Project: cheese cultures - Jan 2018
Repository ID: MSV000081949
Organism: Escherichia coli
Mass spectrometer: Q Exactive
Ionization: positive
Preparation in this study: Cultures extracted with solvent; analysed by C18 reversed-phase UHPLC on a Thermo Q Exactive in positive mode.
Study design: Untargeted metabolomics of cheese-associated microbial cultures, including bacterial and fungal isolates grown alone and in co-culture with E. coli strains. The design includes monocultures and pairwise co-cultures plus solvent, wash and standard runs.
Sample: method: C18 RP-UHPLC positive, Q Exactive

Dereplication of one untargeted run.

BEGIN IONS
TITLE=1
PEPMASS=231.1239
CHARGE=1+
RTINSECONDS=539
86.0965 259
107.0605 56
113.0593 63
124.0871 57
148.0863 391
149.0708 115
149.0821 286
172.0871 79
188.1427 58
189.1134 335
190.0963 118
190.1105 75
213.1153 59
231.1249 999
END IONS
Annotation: Ion formula C12H15N4O+; adduct and structure open.
Assigned peaks: m/z 231.1249 precursor; m/z 190.1105 C11H14N2O+•; m/z 189.1134 C10H13N4+ (C2H2O lost); m/z 172.0871 C10H10N3+ (C2H5NO lost); m/z 149.0821 C7H9N4+ (C5H6O lost); m/z 149.0708 C8H9N2O+ (C4H6N2 lost); m/z 148.0863 C8H10N3+ (C4H5NO lost); m/z 124.0871 C6H10N3+; m/z 107.0605 C6H7N2+

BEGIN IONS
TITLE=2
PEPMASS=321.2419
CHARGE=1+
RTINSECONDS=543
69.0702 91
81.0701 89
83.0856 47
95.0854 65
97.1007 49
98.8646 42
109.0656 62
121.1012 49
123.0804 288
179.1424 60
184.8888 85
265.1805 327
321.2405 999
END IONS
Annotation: Ion formula C20H33O3+; adduct and structure open.
Assigned peaks: m/z 321.2405 precursor; m/z 265.1805 C16H25O3+ (C4H8 lost); m/z 179.1424 C12H19O+; m/z 123.0804 C8H11O+; m/z 121.1012 C9H13+; m/z 109.0656 C7H9O+; m/z 97.1007 C7H13+; m/z 95.0854 C7H11+; m/z 83.0856 C6H11+; m/z 81.0701 C6H9+; m/z 69.0702 C5H9+
Ranked candidates for C20H32O3 [M+H]+: 12,15-Epoxy-13,14-dimethyloctadeca-12,14,16-trienoic acid, CC=Cc1oc(CCCCCCCCCCC(=O)O)c(C)c1C: 0.06; methyl (E)-9-(3-methyl-5-pentylfuran-2-yl)non-8-enoate, CCCCCc1cc(C)c(C=CCCCCCCC(=O)OC)o1: 0.05; other: 0.89

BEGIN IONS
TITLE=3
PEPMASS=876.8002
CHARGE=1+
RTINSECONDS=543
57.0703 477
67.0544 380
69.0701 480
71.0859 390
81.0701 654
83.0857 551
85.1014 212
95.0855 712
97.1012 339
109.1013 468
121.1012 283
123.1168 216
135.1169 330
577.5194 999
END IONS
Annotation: Level 3: TG 52:2 | C55H102O6 | [M+NH4]+.
Assigned peaks: m/z 577.5194 C37H69O4+; m/z 135.1169 C10H15+; m/z 123.1168 C9H15+; m/z 121.1012 C9H13+; m/z 109.1013 C8H13+; m/z 97.1012 C7H13+; m/z 95.0855 C7H11+; m/z 85.1014 C6H13+; m/z 83.0857 C6H11+; m/z 81.0701 C6H9+; m/z 71.0859 C5H11+; m/z 69.0701 C5H9+; m/z 67.0544 C5H7+; m/z 57.0703 C4H9+

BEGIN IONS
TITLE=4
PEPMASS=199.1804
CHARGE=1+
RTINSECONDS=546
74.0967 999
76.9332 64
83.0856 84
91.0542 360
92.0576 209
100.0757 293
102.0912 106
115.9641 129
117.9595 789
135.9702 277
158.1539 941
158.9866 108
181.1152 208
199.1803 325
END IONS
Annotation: Ion formula C11H23N2O+; adduct and structure open.
Assigned peaks: m/z 199.1803 precursor; m/z 158.1539 C9H20NO+ (C2H3N lost); m/z 102.0912 C5H12NO+ (C6H11N lost); m/z 100.0757 C5H10NO+ (C6H13N lost); m/z 91.0542 C7H7+; m/z 83.0856 C6H11+; m/z 74.0967 C4H12N+

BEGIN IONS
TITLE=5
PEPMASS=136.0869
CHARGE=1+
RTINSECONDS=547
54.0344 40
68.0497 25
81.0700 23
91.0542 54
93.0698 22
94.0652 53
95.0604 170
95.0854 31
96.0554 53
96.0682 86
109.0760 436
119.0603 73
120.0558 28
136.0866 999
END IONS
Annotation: Ion formula C7H10N3+; adduct and structure open.
Assigned peaks: m/z 136.0866 precursor; m/z 120.0558 C6H6N3+ (CH4 lost); m/z 119.0603 C7H7N2+ (NH3 lost); m/z 109.0760 C6H9N2+ (HCN lost); m/z 96.0554 C4H6N3+ (C3H4 lost); m/z 95.0604 C5H7N2+ (C2H3N lost); m/z 94.0652 C6H8N+ (CH2N2 lost); m/z 81.0700 C6H9+ (CHN3 lost); m/z 68.0497 C4H6N+ (C3H4N2 lost); m/z 54.0344 C3H4N+ (C4H6N2 lost)

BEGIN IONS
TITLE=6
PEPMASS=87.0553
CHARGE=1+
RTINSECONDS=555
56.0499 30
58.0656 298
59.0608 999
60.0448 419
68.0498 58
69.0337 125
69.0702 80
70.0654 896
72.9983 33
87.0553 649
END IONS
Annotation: Ion C3H7N2O+, likely [M+H]+ of C3H6N2O; structure open.
Assigned peaks: m/z 87.0553 precursor; m/z 60.0448 C2H6NO+ (HCN lost); m/z 59.0608 C2H7N2+ (CO lost)
Ranked candidates for C3H6N2O [M+H]+: N-methanimidoyl-N-methylformamide, CN(C=N)C=O: 0.31; 3-aminoazetidin-2-one, NC1CNC1=O: 0.07; N-(methyliminomethyl)formamide, CN=CNC=O: 0.05; other: 0.57

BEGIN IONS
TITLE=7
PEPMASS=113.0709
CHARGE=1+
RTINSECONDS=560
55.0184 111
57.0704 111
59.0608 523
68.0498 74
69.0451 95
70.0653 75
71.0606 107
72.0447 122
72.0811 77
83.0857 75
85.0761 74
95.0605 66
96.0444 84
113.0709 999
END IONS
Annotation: Ion C5H9N2O+, likely [M+H]+ of C5H8N2O; structure open.
Assigned peaks: m/z 113.0709 precursor; m/z 96.0444 C5H6NO+ (NH3 lost); m/z 95.0605 C5H7N2+ (H2O lost); m/z 85.0761 C4H9N2+ (CO lost); m/z 72.0447 C3H6NO+ (C2H3N lost); m/z 71.0606 C3H7N2+ (C2H2O lost); m/z 70.0653 C4H8N+ (HNCO lost); m/z 69.0451 C3H5N2+ (C2H4O lost); m/z 68.0498 C4H6N+ (CH3NO lost); m/z 59.0608 C2H7N2+ (C3H2O lost); m/z 57.0704 C4H9+ (CN2O lost); m/z 55.0184 C3H3O+ (C2H6N2 lost)
Ranked candidates for C5H8N2O [M+H]+: 2-methyl-4,5-dihydro-1H-pyrimidin-6-one, CC1=NCCC(=O)N1: 0.09; N-(1-aminoethylidene)prop-2-enamide, C=CC(=O)N=C(C)N: 0.04; 6-Methyl-2,3,4,5-tetrahydropyridazin-3-one, CC1=NNC(=O)CC1: 0.04; other: 0.83

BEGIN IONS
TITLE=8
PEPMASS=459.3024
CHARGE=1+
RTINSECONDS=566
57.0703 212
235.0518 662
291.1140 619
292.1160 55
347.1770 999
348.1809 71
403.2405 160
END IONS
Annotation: Ion C28H44O3P+, likely [M+H]+ of C28H43O3P; structure open.
Assigned peaks: m/z 403.2405 C24H36O3P+ (C4H8 lost); m/z 347.1770 C20H28O3P+; m/z 291.1140 C16H20O3P+; m/z 235.0518 C12H12O3P+; m/z 57.0703 C4H9+
Ranked candidates for C28H43O3P [M+H]+: bis(2,4-ditert-butylphenyl) hydrogen phosphite, CC(C)(C)c1ccc(OP(O)Oc2ccc(C(C)(C)C)cc2C(C)(C)C)c(C(C)(C)C)c1: 0.49; bis(3,5-ditert-butylphenyl) hydrogen phosphite, CC(C)(C)c1cc(OP(O)Oc2cc(C(C)(C)C)cc(C(C)(C)C)c2)cc(C(C)(C)C)c1: 0.03; bis(3,4-ditert-butylphenyl) hydrogen phosphite, CC(C)(C)c1ccc(OP(O)Oc2ccc(C(C)(C)C)c(C(C)(C)C)c2)cc1C(C)(C)C: 0.03; other: 0.45

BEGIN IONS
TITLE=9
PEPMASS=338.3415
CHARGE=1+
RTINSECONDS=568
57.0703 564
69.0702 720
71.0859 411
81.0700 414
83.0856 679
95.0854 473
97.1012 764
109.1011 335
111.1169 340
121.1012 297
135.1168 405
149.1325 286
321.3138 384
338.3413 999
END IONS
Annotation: Lipid FA 22:1 amide (C22H43NO, [M+H]+), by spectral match. Double-bond position and branching are not determined.
Assigned peaks: m/z 338.3413 precursor; m/z 321.3138 C22H41O+ (NH3 lost); m/z 149.1325 C11H17+; m/z 135.1168 C10H15+; m/z 121.1012 C9H13+; m/z 111.1169 C8H15+; m/z 109.1011 C8H13+; m/z 97.1012 C7H13+; m/z 95.0854 C7H11+; m/z 83.0856 C6H11+; m/z 81.0700 C6H9+; m/z 71.0859 C5H11+; m/z 69.0702 C5H9+; m/z 57.0703 C4H9+

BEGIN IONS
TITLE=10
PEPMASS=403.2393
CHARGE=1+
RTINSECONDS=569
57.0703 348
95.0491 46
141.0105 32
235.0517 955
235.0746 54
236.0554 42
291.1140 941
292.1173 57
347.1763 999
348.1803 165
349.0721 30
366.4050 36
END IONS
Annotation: Ion C24H36O3P+, likely [M+H]+ of C24H35O3P; structure open. Class: Benzene and substituted derivatives.
Assigned peaks: m/z 347.1763 C20H28O3P+ (C4H8 lost); m/z 291.1140 C16H20O3P+; m/z 235.0517 C12H12O3P+; m/z 57.0703 C4H9+
Ranked candidates for C24H35O3P [M+H]+: CC(C)(C)c1ccc(OP(O)Oc2ccc(C(C)(C)C)cc2C(C)(C)C)cc1: 0.12; CC(C)(C)c1ccc(OP(O)Oc2ccccc2C(C)(C)C)c(C(C)(C)C)c1: 0.09; CCCCOP(Oc1ccc(C(C)(C)C)cc1)Oc1ccc(C(C)(C)C)cc1 (in silico): 0.04; other: 0.75

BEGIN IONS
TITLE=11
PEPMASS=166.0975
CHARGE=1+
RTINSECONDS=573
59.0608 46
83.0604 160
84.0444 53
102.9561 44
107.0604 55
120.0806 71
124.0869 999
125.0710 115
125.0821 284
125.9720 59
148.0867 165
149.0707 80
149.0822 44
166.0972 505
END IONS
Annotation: Ion C8H12N3O+, likely [M+H]+ of C8H11N3O; structure open.
Assigned peaks: m/z 166.0972 precursor; m/z 149.0707 C8H9N2O+ (NH3 lost); m/z 148.0867 C8H10N3+ (H2O lost); m/z 125.0710 C6H9N2O+ (C2H3N lost); m/z 124.0869 C6H10N3+ (C2H2O lost); m/z 107.0604 C6H7N2+ (C2H5NO lost); m/z 84.0444 C4H6NO+ (C4H6N2 lost); m/z 83.0604 C4H7N2+ (C4H5NO lost); m/z 59.0608 C2H7N2+
Ranked candidates for C8H11N3O [M+H]+: N-(2,5-dimethylpyrimidin-4-yl)acetamide, CC(=O)Nc1nc(C)ncc1C (in silico): 0.09; CC(=O)Nc1cnc(C)nc1C (in silico): 0.04; CC(=O)Nc1nc(C)cnc1C (in silico): 0.04; other: 0.83

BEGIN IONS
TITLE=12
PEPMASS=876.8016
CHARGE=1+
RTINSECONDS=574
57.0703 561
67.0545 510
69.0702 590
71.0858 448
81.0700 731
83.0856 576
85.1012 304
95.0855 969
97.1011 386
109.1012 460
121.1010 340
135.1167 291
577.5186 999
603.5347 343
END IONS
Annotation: Level 3: TG 52:2 | C55H102O6 | [M+NH4]+.
Assigned peaks: m/z 603.5347 C39H71O4+; m/z 577.5186 C37H69O4+; m/z 135.1167 C10H15+; m/z 121.1010 C9H13+; m/z 109.1012 C8H13+; m/z 97.1011 C7H13+; m/z 95.0855 C7H11+; m/z 85.1012 C6H13+; m/z 83.0856 C6H11+; m/z 81.0700 C6H9+; m/z 71.0858 C5H11+; m/z 69.0702 C5H9+; m/z 67.0545 C5H7+; m/z 57.0703 C4H9+

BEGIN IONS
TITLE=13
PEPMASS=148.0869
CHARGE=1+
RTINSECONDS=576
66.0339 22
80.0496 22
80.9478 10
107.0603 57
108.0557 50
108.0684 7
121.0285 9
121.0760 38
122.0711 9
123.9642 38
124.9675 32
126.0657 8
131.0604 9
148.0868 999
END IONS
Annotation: Ion formula C8H10N3+; adduct and structure open. Possibly formed in the source.
Assigned peaks: m/z 148.0868 precursor; m/z 131.0604 C8H7N2+ (NH3 lost); m/z 122.0711 C6H8N3+ (C2H2 lost); m/z 121.0760 C7H9N2+ (HCN lost); m/z 108.0684 C6H8N2+•; m/z 108.0557 C5H6N3+ (C3H4 lost); m/z 107.0603 C6H7N2+ (C2H3N lost); m/z 80.0496 C5H6N+ (C3H4N2 lost); m/z 66.0339 C4H4N+ (C4H6N2 lost)

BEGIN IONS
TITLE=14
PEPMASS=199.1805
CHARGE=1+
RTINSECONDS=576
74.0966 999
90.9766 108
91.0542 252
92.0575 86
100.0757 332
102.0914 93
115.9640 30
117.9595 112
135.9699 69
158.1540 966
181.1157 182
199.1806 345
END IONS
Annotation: Ion formula C11H23N2O+; adduct and structure open.
Assigned peaks: m/z 199.1806 precursor; m/z 158.1540 C9H20NO+ (C2H3N lost); m/z 102.0914 C5H12NO+ (C6H11N lost); m/z 100.0757 C5H10NO+ (C6H13N lost); m/z 91.0542 C7H7+; m/z 74.0966 C4H12N+

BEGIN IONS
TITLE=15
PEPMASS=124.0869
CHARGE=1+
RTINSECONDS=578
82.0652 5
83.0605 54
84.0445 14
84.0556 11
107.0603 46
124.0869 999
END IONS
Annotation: Ion formula C6H10N3+; adduct and structure open.
Assigned peaks: m/z 124.0869 precursor; m/z 107.0603 C6H7N2+ (NH3 lost); m/z 84.0556 C3H6N3+ (C3H4 lost); m/z 83.0605 C4H7N2+ (C2H3N lost); m/z 82.0652 C5H8N+ (CH2N2 lost)

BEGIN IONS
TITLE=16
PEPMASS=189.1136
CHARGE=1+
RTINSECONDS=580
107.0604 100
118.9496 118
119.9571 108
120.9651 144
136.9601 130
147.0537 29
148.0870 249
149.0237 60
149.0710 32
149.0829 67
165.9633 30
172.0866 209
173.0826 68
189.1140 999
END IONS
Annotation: Ion formula C10H13N4+; adduct and structure open.
Assigned peaks: m/z 189.1140 precursor; m/z 173.0826 C9H9N4+ (CH4 lost); m/z 172.0866 C10H10N3+ (NH3 lost); m/z 149.0829 C7H9N4+ (C3H4 lost); m/z 148.0870 C8H10N3+ (C2H3N lost); m/z 107.0604 C6H7N2+ (C4H6N2 lost)

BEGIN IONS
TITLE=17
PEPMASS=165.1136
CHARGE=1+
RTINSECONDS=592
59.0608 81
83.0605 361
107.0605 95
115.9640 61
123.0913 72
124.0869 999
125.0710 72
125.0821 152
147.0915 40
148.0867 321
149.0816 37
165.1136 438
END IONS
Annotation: Ion formula C8H13N4+; adduct and structure open.
Assigned peaks: m/z 165.1136 precursor; m/z 148.0867 C8H10N3+ (NH3 lost); m/z 125.0821 C5H9N4+ (C3H4 lost); m/z 124.0869 C6H10N3+ (C2H3N lost); m/z 123.0913 C7H11N2+ (CH2N2 lost); m/z 107.0605 C6H7N2+ (C2H6N2 lost); m/z 83.0605 C4H7N2+ (C4H6N2 lost); m/z 59.0608 C2H7N2+

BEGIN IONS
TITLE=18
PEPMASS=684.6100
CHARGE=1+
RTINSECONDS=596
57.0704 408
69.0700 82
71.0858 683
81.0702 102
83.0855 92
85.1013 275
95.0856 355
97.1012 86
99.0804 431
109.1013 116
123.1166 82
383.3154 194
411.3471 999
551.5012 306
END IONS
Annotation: [M+NH4]+ of TG 38:0, C41H78O6 (rule-based lipid annotation). Sum composition; the individual chains are not resolved.
Assigned peaks: m/z 551.5012 C35H67O4+; m/z 411.3471 C25H47O4+; m/z 383.3154 C23H43O4+; m/z 123.1166 C9H15+; m/z 109.1013 C8H13+; m/z 99.0804 C6H11O+; m/z 97.1012 C7H13+; m/z 95.0856 C7H11+; m/z 85.1013 C6H13+; m/z 83.0855 C6H11+; m/z 81.0702 C6H9+; m/z 71.0858 C5H11+; m/z 69.0700 C5H9+; m/z 57.0704 C4H9+

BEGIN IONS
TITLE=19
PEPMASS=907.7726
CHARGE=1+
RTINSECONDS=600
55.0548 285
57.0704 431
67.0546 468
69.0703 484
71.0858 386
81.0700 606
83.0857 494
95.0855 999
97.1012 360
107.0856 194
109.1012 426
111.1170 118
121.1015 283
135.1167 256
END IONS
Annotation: Ion formula probably C57H104NaO6+.
Assigned peaks: m/z 135.1167 C10H15+; m/z 121.1015 C9H13+; m/z 111.1170 C8H15+; m/z 109.1012 C8H13+; m/z 107.0856 C8H11+; m/z 97.1012 C7H13+; m/z 95.0855 C7H11+; m/z 83.0857 C6H11+; m/z 81.0700 C6H9+; m/z 71.0858 C5H11+; m/z 69.0703 C5H9+; m/z 67.0546 C5H7+; m/z 57.0704 C4H9+; m/z 55.0548 C4H7+

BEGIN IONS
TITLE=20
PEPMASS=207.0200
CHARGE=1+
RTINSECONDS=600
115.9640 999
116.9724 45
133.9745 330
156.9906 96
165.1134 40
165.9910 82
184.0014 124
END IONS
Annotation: No annotation.
